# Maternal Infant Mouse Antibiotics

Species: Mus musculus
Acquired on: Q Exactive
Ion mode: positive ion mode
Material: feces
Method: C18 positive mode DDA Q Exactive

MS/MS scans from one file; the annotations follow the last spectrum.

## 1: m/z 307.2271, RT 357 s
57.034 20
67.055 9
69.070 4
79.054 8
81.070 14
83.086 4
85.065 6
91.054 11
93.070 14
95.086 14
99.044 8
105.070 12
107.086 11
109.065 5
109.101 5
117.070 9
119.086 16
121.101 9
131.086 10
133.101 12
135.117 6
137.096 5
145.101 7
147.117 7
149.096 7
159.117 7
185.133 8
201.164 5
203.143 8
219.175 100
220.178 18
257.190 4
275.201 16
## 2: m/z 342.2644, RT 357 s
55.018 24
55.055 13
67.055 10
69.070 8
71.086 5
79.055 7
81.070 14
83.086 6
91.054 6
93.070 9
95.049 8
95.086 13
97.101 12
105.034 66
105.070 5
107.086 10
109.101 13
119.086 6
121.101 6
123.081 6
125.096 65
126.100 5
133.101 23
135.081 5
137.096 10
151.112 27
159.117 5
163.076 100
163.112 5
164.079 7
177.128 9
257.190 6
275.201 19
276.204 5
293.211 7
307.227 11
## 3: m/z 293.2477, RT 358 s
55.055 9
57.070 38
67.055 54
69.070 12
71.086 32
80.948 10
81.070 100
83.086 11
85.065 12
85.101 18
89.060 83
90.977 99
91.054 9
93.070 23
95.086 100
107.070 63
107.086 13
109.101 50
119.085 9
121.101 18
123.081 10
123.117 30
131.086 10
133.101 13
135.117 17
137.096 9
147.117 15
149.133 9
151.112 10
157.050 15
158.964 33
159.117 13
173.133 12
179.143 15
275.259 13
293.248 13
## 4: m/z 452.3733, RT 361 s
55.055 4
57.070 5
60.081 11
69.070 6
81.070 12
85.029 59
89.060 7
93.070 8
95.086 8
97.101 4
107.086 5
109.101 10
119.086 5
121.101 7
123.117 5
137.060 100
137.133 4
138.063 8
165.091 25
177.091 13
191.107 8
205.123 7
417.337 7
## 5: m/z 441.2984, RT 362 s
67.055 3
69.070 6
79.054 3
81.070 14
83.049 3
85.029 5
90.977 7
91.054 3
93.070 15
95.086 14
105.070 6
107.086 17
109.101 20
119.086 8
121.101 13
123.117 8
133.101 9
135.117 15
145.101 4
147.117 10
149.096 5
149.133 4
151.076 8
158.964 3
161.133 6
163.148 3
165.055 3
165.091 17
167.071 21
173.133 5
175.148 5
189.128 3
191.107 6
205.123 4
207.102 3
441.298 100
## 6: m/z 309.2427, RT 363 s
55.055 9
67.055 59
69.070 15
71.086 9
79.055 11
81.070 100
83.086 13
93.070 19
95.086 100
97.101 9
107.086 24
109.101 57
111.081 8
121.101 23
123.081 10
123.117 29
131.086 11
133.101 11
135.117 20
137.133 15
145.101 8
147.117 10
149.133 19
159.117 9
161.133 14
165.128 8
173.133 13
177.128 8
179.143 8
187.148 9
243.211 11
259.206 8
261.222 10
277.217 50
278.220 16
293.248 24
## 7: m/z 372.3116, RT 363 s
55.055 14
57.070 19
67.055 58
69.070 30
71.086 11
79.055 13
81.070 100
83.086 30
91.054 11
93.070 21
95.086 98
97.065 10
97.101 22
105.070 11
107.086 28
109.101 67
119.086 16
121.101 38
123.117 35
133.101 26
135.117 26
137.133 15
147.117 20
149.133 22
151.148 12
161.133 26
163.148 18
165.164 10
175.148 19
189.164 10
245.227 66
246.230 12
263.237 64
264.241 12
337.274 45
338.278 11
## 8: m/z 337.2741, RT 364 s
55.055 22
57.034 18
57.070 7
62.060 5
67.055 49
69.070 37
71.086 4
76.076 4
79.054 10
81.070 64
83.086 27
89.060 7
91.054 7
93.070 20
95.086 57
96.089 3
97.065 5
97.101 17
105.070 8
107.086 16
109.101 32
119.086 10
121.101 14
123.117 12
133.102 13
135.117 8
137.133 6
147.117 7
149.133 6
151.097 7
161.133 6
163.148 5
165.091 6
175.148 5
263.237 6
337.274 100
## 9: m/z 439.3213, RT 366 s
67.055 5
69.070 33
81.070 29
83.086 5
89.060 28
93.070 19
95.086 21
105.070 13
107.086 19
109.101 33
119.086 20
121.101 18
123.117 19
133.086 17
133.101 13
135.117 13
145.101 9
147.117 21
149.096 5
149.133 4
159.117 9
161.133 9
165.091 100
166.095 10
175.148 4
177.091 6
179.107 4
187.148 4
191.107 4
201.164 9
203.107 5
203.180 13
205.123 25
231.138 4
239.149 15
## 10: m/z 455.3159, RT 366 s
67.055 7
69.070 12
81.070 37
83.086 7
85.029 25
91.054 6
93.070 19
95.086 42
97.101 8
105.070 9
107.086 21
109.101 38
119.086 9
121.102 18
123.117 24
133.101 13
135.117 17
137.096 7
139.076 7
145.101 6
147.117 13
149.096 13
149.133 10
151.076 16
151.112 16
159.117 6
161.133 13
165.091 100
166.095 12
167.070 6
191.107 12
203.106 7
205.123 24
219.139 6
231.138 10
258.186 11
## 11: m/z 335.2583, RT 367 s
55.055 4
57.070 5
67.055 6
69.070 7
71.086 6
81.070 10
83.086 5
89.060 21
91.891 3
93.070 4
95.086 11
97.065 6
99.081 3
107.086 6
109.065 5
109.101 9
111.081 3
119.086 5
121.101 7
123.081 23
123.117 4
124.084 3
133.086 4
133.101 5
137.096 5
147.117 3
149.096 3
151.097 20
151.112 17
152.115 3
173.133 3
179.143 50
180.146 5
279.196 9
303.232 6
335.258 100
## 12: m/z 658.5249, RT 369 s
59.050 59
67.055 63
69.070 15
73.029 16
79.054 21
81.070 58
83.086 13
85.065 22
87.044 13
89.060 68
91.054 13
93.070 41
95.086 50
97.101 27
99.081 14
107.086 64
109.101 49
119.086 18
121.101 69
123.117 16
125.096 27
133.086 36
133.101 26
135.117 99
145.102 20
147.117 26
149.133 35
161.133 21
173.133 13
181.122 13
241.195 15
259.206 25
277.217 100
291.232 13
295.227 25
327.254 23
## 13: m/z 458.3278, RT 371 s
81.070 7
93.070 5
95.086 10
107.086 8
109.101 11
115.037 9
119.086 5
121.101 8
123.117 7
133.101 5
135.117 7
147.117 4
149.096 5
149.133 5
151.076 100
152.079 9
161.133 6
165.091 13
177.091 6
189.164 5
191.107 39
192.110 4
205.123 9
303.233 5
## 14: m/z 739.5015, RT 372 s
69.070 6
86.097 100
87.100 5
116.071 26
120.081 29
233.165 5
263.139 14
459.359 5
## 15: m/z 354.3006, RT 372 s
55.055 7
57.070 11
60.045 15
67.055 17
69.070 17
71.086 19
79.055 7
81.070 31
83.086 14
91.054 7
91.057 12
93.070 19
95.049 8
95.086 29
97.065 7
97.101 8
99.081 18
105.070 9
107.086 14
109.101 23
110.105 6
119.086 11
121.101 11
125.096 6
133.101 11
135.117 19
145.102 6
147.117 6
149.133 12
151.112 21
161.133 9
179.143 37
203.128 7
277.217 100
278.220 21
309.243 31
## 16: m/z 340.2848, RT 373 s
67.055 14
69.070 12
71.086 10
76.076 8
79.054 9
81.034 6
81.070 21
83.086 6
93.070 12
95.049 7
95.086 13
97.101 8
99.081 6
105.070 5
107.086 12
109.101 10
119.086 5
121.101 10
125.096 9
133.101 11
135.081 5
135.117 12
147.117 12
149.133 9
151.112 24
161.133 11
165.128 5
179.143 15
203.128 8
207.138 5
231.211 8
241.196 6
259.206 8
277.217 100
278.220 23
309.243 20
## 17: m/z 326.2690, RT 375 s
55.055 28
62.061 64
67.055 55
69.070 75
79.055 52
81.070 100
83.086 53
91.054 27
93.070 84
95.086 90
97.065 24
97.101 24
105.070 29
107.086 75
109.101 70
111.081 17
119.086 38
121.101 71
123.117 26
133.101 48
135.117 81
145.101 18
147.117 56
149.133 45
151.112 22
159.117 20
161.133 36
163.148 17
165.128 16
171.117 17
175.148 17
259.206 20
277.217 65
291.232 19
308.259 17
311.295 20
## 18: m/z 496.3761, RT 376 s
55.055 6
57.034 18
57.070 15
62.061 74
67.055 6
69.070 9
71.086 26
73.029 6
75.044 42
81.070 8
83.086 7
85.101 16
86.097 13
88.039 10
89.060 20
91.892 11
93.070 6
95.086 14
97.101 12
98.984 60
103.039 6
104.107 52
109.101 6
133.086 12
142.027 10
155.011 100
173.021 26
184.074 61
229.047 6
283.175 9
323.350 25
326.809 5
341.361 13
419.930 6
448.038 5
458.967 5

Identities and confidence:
1 (307.2271): The ion is C19H31O3+.
Peaks:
  275.201 = C18H27O2+
  257.190 = C18H25O+
  219.175 = C15H23O+
  203.143 = C14H19O+
  201.164 = C15H21+
  159.117 = C12H15+
  149.096 = C10H13O+
  147.117 = C11H15+
  145.101 = C11H13+
  137.096 = C9H13O+
  135.117 = C10H15+
  133.101 = C10H13+
  131.086 = C10H11+
  119.086 = C9H11+
  117.070 = C9H9+
  109.101 = C8H13+
  109.065 = C7H9O+
  107.086 = C8H11+
  105.070 = C8H9+
  99.044 = C5H7O2+
  95.086 = C7H11+
  93.070 = C7H9+
  91.054 = C7H7+
  85.065 = C5H9O+
  83.086 = C6H11+
  81.070 = C6H9+
  79.054 = C6H7+
  69.070 = C5H9+
  67.055 = C5H7+
  57.034 = C3H5O+
2 (342.2644): The ion is C19H36NO4+. Confidence 0.99.
Peaks:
  307.227 = C19H31O3+
  293.211 = C18H29O3+
  275.201 = C18H27O2+
  257.190 = C18H25O+
  177.128 = C12H17O+
  163.112 = C11H15O+
  163.076 = C10H11O2+
  159.117 = C12H15+
  151.112 = C10H15O+
  137.096 = C9H13O+
  135.081 = C9H11O+
  133.101 = C10H13+
  125.096 = C8H13O+
  123.081 = C8H11O+
  119.086 = C9H11+
  109.101 = C8H13+
  107.086 = C8H11+
  105.070 = C8H9+
  105.034 = C7H5O+
  97.101 = C7H13+
  95.086 = C7H11+
  95.049 = C6H7O+
  93.070 = C7H9+
  91.054 = C7H7+
  83.086 = C6H11+
  81.070 = C6H9+
  79.055 = C6H7+
  71.086 = C5H11+
  69.070 = C5H9+
  67.055 = C5H7+
  55.055 = C4H7+
  55.018 = C3H3O+
3 (293.2477): The ion is C19H33O2+. Confidence 1.00.
Peaks:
  293.248 = precursor
  179.143 = C12H19O+
  159.117 = C12H15+
  151.112 = C10H15O+
  149.133 = C11H17+
  147.117 = C11H15+
  137.096 = C9H13O+
  135.117 = C10H15+
  133.101 = C10H13+
  131.086 = C10H11+
  123.117 = C9H15+
  123.081 = C8H11O+
  119.085 = C9H11+
  109.101 = C8H13+
  107.086 = C8H11+
  95.086 = C7H11+
  93.070 = C7H9+
  91.054 = C7H7+
  85.101 = C6H13+
  85.065 = C5H9O+
  83.086 = C6H11+
  81.070 = C6H9+
  71.086 = C5H11+
  69.070 = C5H9+
  67.055 = C5H7+
  57.070 = C4H9+
  55.055 = C4H7+
4 (452.3733): Likely formula C27H46O4 ([M+NH4]+, ion C27H50NO4+).
Peaks:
  417.337 = C27H45O3+
  205.123 = C13H17O2+
  191.107 = C12H15O2+
  177.091 = C11H13O2+
  165.091 = C10H13O2+
  137.133 = C10H17+
  137.060 = C8H9O2+
  123.117 = C9H15+
  119.086 = C9H11+
  109.101 = C8H13+
  107.086 = C8H11+
  97.101 = C7H13+
  95.086 = C7H11+
  93.070 = C7H9+
  85.029 = C4H5O2+
  81.070 = C6H9+
  69.070 = C5H9+
  57.070 = C4H9+
  55.055 = C4H7+
5 (441.2984): The ion is C28H41O4+. Confidence 0.99.
Peaks:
  441.298 = precursor
  207.102 = C12H15O3+
  205.123 = C13H17O2+
  191.107 = C12H15O2+
  189.128 = C13H17O+
  175.148 = C13H19+
  173.133 = C13H17+
  167.071 = C9H11O3+
  165.091 = C10H13O2+
  165.055 = C9H9O3+
  163.148 = C12H19+
  161.133 = C12H17+
  151.076 = C9H11O2+
  149.133 = C11H17+
  149.096 = C10H13O+
  147.117 = C11H15+
  145.101 = C11H13+
  135.117 = C10H15+
  133.101 = C10H13+
  123.117 = C9H15+
  119.086 = C9H11+
  109.101 = C8H13+
  107.086 = C8H11+
  105.070 = C8H9+
  95.086 = C7H11+
  93.070 = C7H9+
  91.054 = C7H7+
  85.029 = C4H5O2+
  83.049 = C5H7O+
  81.070 = C6H9+
  79.054 = C6H7+
  69.070 = C5H9+
  67.055 = C5H7+
6 (309.2427): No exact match. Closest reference: FA 18:3 methyl ester ([M+H]+ 293.2475), shifted by +15.9949 (+O). Likely C19H32O3, observed as [M+H]+. Probably an extra oxygen (hydroxylated or oxidized form); the site is not known. The link is tentative.
Peaks:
  277.217 = C18H29O2+
  261.222 = C18H29O+
  179.143 = C12H19O+
  177.128 = C12H17O+
  165.128 = C11H17O+
  161.133 = C12H17+
  159.117 = C12H15+
  149.133 = C11H17+
  147.117 = C11H15+
  145.101 = C11H13+
  137.133 = C10H17+
  135.117 = C10H15+
  133.101 = C10H13+
  131.086 = C10H11+
  123.117 = C9H15+
  123.081 = C8H11O+
  111.081 = C7H11O+
  109.101 = C8H13+
  107.086 = C8H11+
  97.101 = C7H13+
  95.086 = C7H11+
  93.070 = C7H9+
  83.086 = C6H11+
  81.070 = C6H9+
  79.055 = C6H7+
  71.086 = C5H11+
  69.070 = C5H9+
  67.055 = C5H7+
  55.055 = C4H7+
7 (372.3116): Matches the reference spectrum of MG 18:2: C21H38O4, ion [M+NH4]+.
Peaks:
  337.274 = C21H37O3+
  263.237 = C18H31O+
  245.227 = C18H29+
  189.164 = C14H21+
  175.148 = C13H19+
  165.164 = C12H21+
  163.148 = C12H19+
  161.133 = C12H17+
  151.148 = C11H19+
  149.133 = C11H17+
  147.117 = C11H15+
  137.133 = C10H17+
  135.117 = C10H15+
  133.101 = C10H13+
  123.117 = C9H15+
  119.086 = C9H11+
  109.101 = C8H13+
  107.086 = C8H11+
  105.070 = C8H9+
  97.101 = C7H13+
  97.065 = C6H9O+
  95.086 = C7H11+
  93.070 = C7H9+
  91.054 = C7H7+
  83.086 = C6H11+
  81.070 = C6H9+
  79.055 = C6H7+
  71.086 = C5H11+
8 (337.2741): The ion is C21H37O3+. Confidence 1.00. Possibly an in-source product of 7.
Peaks:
  337.274 = precursor
  263.237 = C18H31O+
  175.148 = C13H19+
  165.091 = C10H13O2+
  163.148 = C12H19+
  161.133 = C12H17+
  149.133 = C11H17+
  147.117 = C11H15+
  137.133 = C10H17+
  135.117 = C10H15+
  133.102 = C10H13+
  123.117 = C9H15+
  119.086 = C9H11+
  109.101 = C8H13+
  107.086 = C8H11+
  105.070 = C8H9+
  97.101 = C7H13+
  97.065 = C6H9O+
  95.086 = C7H11+
  93.070 = C7H9+
  91.054 = C7H7+
  83.086 = C6H11+
  81.070 = C6H9+
  79.054 = C6H7+
  71.086 = C5H11+
  69.070 = C5H9+
  67.055 = C5H7+
  57.070 = C4H9+
  57.034 = C3H5O+
  55.055 = C4H7+
9 (439.3213): The ion is C29H43O3+. Class: Prenol lipids. Confidence 1.00.
Peaks:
  231.138 = C15H19O2+
  205.123 = C13H17O2+
  203.180 = C15H23+
  203.107 = C13H15O2+
  201.164 = C15H21+
  191.107 = C12H15O2+
  187.148 = C14H19+
  179.107 = C11H15O2+
  177.091 = C11H13O2+
  175.148 = C13H19+
  165.091 = C10H13O2+
  161.133 = C12H17+
  159.117 = C12H15+
  149.133 = C11H17+
  149.096 = C10H13O+
  147.117 = C11H15+
  145.101 = C11H13+
  135.117 = C10H15+
  133.101 = C10H13+
  123.117 = C9H15+
  119.086 = C9H11+
  109.101 = C8H13+
  107.086 = C8H11+
  105.070 = C8H9+
  95.086 = C7H11+
  93.070 = C7H9+
  83.086 = C6H11+
  81.070 = C6H9+
  69.070 = C5H9+
  67.055 = C5H7+
Candidates, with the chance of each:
  CC(=CCCC(C)=CCCC1(C)CCc2c(C)c(O)c(C)c(C)c2O1)CCC=C(CO)CO as [M+H-H2O]+ (15%)
  CC(=CCCC(C)=CCCC1(C)CCc2c(C)c(O)c(C)c(C)c2O1)CCC=C1COC1 as [M+H]+ (4%)
  CC(=CCCC(C)=CCCC(C)(O)CCc1c(C)c(O)c(C)c(C)c1O)CCC=C1COC1 as [M+H-H2O]+ (4%)
  none of these (77%)
10 (455.3159): The ion is C29H43O4+. Class: Prenol lipids.
Peaks:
  231.138 = C15H19O2+
  219.139 = C14H19O2+
  205.123 = C13H17O2+
  203.106 = C13H15O2+
  191.107 = C12H15O2+
  167.070 = C9H11O3+
  165.091 = C10H13O2+
  161.133 = C12H17+
  159.117 = C12H15+
  151.112 = C10H15O+
  151.076 = C9H11O2+
  149.133 = C11H17+
  149.096 = C10H13O+
  147.117 = C11H15+
  145.101 = C11H13+
  139.076 = C8H11O2+
  137.096 = C9H13O+
  135.117 = C10H15+
  133.101 = C10H13+
  123.117 = C9H15+
  119.086 = C9H11+
  109.101 = C8H13+
  107.086 = C8H11+
  105.070 = C8H9+
  97.101 = C7H13+
  95.086 = C7H11+
  93.070 = C7H9+
  91.054 = C7H7+
  85.029 = C4H5O2+
  83.086 = C6H11+
  81.070 = C6H9+
  69.070 = C5H9+
  67.055 = C5H7+
11 (335.2583): The ion is C21H35O3+. Confidence 0.99.
Peaks:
  335.258 = precursor
  303.232 = C20H31O2+
  279.196 = C17H27O3+
  179.143 = C12H19O+
  173.133 = C13H17+
  151.112 = C10H15O+
  149.096 = C10H13O+
  147.117 = C11H15+
  137.096 = C9H13O+
  133.101 = C10H13+
  123.117 = C9H15+
  123.081 = C8H11O+
  119.086 = C9H11+
  111.081 = C7H11O+
  109.101 = C8H13+
  109.065 = C7H9O+
  107.086 = C8H11+
  99.081 = C6H11O+
  97.065 = C6H9O+
  95.086 = C7H11+
  93.070 = C7H9+
  83.086 = C6H11+
  81.070 = C6H9+
  71.086 = C5H11+
  69.070 = C5H9+
  67.055 = C5H7+
  57.070 = C4H9+
  55.055 = C4H7+
Candidates, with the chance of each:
  methyl 9-(3,4-dimethyl-5-pentylfuran-2-yl)non-8-enoate, CCCCCc1oc(C=CCCCCCCC(=O)OC)c(C)c1C as [M+H]+ (23%)
  CCCCCc1oc(C(O)CCCCCCCC(=O)OC)c(C)c1C as [M+H-H2O]+ (4%)
  none of these (73%)
12 (658.5249): Likely formula C37H68O8 ([M+NH4]+, ion C37H72NO8+).
Peaks:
  327.254 = C19H35O4+
  295.227 = C18H31O3+
  291.232 = C19H31O2+
  277.217 = C18H29O2+
  259.206 = C18H27O+
  241.195 = C18H25+
  181.122 = C11H17O2+
  173.133 = C13H17+
  161.133 = C12H17+
  149.133 = C11H17+
  147.117 = C11H15+
  145.102 = C11H13+
  135.117 = C10H15+
  133.101 = C10H13+
  125.096 = C8H13O+
  123.117 = C9H15+
  119.086 = C9H11+
  109.101 = C8H13+
  107.086 = C8H11+
  99.081 = C6H11O+
  97.101 = C7H13+
  95.086 = C7H11+
  93.070 = C7H9+
  91.054 = C7H7+
  87.044 = C4H7O2+
  85.065 = C5H9O+
  83.086 = C6H11+
  81.070 = C6H9+
  79.054 = C6H7+
  73.029 = C3H5O2+
  69.070 = C5H9+
  67.055 = C5H7+
  59.050 = C3H7O+
13 (458.3278): Likely formula C28H40O4 ([M+NH4]+, ion C28H44NO4+). Class: Prenol lipids.
Peaks:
  303.233 = C20H31O2+
  205.123 = C13H17O2+
  191.107 = C12H15O2+
  189.164 = C14H21+
  177.091 = C11H13O2+
  165.091 = C10H13O2+
  161.133 = C12H17+
  151.076 = C9H11O2+
  149.133 = C11H17+
  149.096 = C10H13O+
  147.117 = C11H15+
  135.117 = C10H15+
  133.101 = C10H13+
  123.117 = C9H15+
  119.086 = C9H11+
  109.101 = C8H13+
  107.086 = C8H11+
  95.086 = C7H11+
  93.070 = C7H9+
  81.070 = C6H9+
Candidates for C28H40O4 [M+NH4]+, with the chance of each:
  13'-carboxy-gamma-tocotrienol, CC(=CCCC(C)=CCCC1(C)CCc2cc(O)c(C)c(C)c2O1)CCC=C(C)C(=O)O (21%)
  CC(=CCCC(C)=CCCC1(C)CCc2c(C)c(O)cc(C)c2O1)CCC=C(C)C(=O)O (7%)
  CC(=CCCC1(C)CCc2cc(O)cc(C)c2O1)CCC=C(C)CC(C)C=C(C)C(=O)O (4%)
  none of these (68%)
14 (739.5015): Likely formula C42H66N4O7 ([M+H]+, ion C42H67N4O7+). Class: Carboxylic acids and derivatives. Confidence 0.92.
Peaks:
  459.359 = C28H47N2O3+
  263.139 = C14H19N2O3+
  233.165 = C14H21N2O+
  120.081 = C8H10N+
  116.071 = C5H10NO2+
  86.097 = C5H12N+
  69.070 = C5H9+
Candidates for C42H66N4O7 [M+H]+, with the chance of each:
  CCCCCC=CCC=CCCCCCCCC(=O)NC(C(=O)NC(C(=O)NC(Cc1ccccc1)C(=O)N1CCCC1C(=O)O)C(C)CC)C(C)O (in silico) (18%)
  none of these (82%)
15 (354.3006): The ion is C21H40NO3+. Confidence 0.96.
Peaks:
  309.243 = C19H33O3+
  277.217 = C18H29O2+
  179.143 = C12H19O+
  161.133 = C12H17+
  151.112 = C10H15O+
  149.133 = C11H17+
  147.117 = C11H15+
  145.102 = C11H13+
  135.117 = C10H15+
  133.101 = C10H13+
  125.096 = C8H13O+
  119.086 = C9H11+
  109.101 = C8H13+
  107.086 = C8H11+
  105.070 = C8H9+
  99.081 = C6H11O+
  97.101 = C7H13+
  97.065 = C6H9O+
  95.086 = C7H11+
  95.049 = C6H7O+
  93.070 = C7H9+
  91.054 = C7H7+
  83.086 = C6H11+
  81.070 = C6H9+
  79.055 = C6H7+
  71.086 = C5H11+
  69.070 = C5H9+
  67.055 = C5H7+
  57.070 = C4H9+
  55.055 = C4H7+
16 (340.2848): The ion is C20H38NO3+.
Peaks:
  309.243 = C19H33O3+
  277.217 = C18H29O2+
  259.206 = C18H27O+
  241.196 = C18H25+
  231.211 = C17H27+
  179.143 = C12H19O+
  165.128 = C11H17O+
  161.133 = C12H17+
  151.112 = C10H15O+
  149.133 = C11H17+
  147.117 = C11H15+
  135.117 = C10H15+
  135.081 = C9H11O+
  133.101 = C10H13+
  125.096 = C8H13O+
  119.086 = C9H11+
  109.101 = C8H13+
  107.086 = C8H11+
  105.070 = C8H9+
  99.081 = C6H11O+
  97.101 = C7H13+
  95.086 = C7H11+
  95.049 = C6H7O+
  93.070 = C7H9+
  83.086 = C6H11+
  81.070 = C6H9+
  81.034 = C5H5O+
  79.054 = C6H7+
  76.076 = C3H10NO+
  71.086 = C5H11+
  69.070 = C5H9+
  67.055 = C5H7+
17 (326.2690): The ion is C19H36NO3+. Confidence 0.96.
Peaks:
  308.259 = C19H34NO2+
  291.232 = C19H31O2+
  277.217 = C18H29O2+
  259.206 = C18H27O+
  175.148 = C13H19+
  171.117 = C13H15+
  165.128 = C11H17O+
  163.148 = C12H19+
  161.133 = C12H17+
  159.117 = C12H15+
  151.112 = C10H15O+
  149.133 = C11H17+
  147.117 = C11H15+
  145.101 = C11H13+
  135.117 = C10H15+
  133.101 = C10H13+
  123.117 = C9H15+
  119.086 = C9H11+
  111.081 = C7H11O+
  109.101 = C8H13+
  107.086 = C8H11+
  105.070 = C8H9+
  97.101 = C7H13+
  97.065 = C6H9O+
  95.086 = C7H11+
  93.070 = C7H9+
  91.054 = C7H7+
  83.086 = C6H11+
  81.070 = C6H9+
  79.055 = C6H7+
  69.070 = C5H9+
  67.055 = C5H7+
  62.061 = C2H8NO+
  55.055 = C4H7+
18 (496.3761): [M+H]+ of LPE O-20:0, C25H54NO6P.
Peaks:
  184.074 = C5H15NO4P+
  173.021 = C3H10O6P+
  155.011 = C3H8O5P+
  142.027 = C2H9NO4P+
  109.101 = C8H13+
  104.107 = C5H14NO+
  103.039 = C4H7O3+
  98.984 = H4O4P+
  97.101 = C7H13+
  95.086 = C7H11+
  93.070 = C7H9+
  88.039 = C3H6NO2+
  86.097 = C5H12N+
  85.101 = C6H13+
  83.086 = C6H11+
  81.070 = C6H9+
  75.044 = C3H7O2+
  73.029 = C3H5O2+
  71.086 = C5H11+
  69.070 = C5H9+
  67.055 = C5H7+
  62.061 = C2H8NO+
  57.070 = C4H9+
  57.034 = C3H5O+
  55.055 = C4H7+
